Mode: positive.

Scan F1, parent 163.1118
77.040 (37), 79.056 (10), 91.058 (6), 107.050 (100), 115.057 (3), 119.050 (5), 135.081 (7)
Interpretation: Ion formula C11H15O+; adduct and structure open. Estimated probability 0.91. Retention time: 4.8 min.

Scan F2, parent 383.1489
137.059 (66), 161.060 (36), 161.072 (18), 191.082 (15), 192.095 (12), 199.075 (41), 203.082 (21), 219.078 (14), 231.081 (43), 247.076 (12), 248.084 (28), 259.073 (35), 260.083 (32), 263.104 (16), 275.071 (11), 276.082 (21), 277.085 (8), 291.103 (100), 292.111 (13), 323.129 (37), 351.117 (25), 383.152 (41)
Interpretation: Ion formula C22H23O6+; adduct and structure open. Estimated probability 1.00. Retention time: 4.9 min.

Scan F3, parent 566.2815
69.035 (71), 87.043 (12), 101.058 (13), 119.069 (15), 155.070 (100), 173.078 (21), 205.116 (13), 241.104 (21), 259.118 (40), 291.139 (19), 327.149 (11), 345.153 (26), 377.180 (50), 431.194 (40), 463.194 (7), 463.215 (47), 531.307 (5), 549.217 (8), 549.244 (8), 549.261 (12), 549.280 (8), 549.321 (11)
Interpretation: Ion formula C25H44NO13+; adduct and structure open. Estimated probability 0.94. Retention time: 5.0 min.

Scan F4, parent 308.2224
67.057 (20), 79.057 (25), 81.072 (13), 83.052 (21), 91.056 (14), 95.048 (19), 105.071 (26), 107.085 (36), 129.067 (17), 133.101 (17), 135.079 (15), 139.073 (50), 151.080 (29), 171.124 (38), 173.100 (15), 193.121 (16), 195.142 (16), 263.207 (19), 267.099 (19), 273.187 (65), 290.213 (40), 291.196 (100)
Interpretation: Ion formula C18H30NO3+; adduct and structure open. Estimated probability 0.97. Retention time: 5.1 min.

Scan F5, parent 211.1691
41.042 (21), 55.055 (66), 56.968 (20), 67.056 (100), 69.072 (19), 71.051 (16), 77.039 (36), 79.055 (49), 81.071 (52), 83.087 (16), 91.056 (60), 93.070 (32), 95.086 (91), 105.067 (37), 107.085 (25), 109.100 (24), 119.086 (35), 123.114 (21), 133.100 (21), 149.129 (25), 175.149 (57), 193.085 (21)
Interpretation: Ion formula C13H23O2+; adduct and structure open. Estimated probability 1.00. Retention time: 5.1 min.

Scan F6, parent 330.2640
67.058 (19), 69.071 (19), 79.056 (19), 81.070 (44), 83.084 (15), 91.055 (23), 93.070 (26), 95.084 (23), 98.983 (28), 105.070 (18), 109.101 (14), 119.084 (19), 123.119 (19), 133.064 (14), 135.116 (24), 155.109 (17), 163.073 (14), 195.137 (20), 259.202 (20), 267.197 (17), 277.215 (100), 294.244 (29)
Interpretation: Ion formula C18H36NO4+; adduct and structure open. Estimated probability 0.92. Retention time: 5.1 min.

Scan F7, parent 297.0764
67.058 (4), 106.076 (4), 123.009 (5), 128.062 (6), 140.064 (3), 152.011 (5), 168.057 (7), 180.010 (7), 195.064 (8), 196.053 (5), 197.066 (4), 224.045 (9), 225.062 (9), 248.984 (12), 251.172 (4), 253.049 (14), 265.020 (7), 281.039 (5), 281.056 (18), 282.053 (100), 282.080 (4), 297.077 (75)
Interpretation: Ion formula C17H13O5+; adduct and structure open. Estimated probability 0.91. Retention time: 5.1 min.

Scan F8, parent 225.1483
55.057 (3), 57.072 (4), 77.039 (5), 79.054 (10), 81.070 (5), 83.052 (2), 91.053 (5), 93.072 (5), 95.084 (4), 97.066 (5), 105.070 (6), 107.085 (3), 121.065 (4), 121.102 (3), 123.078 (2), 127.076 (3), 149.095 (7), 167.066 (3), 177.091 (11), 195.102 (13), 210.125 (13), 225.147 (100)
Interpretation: Ion C13H21O3+, likely [M+H]+ of C13H20O3; structure open. Estimated probability 0.99. Retention time: 5.2 min.

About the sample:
MS platform: TripleTOF 5600
Method: positive mode, TripleTOF 5600
Run type: pooled QC
Data set: Nitrogen deposition soil samples
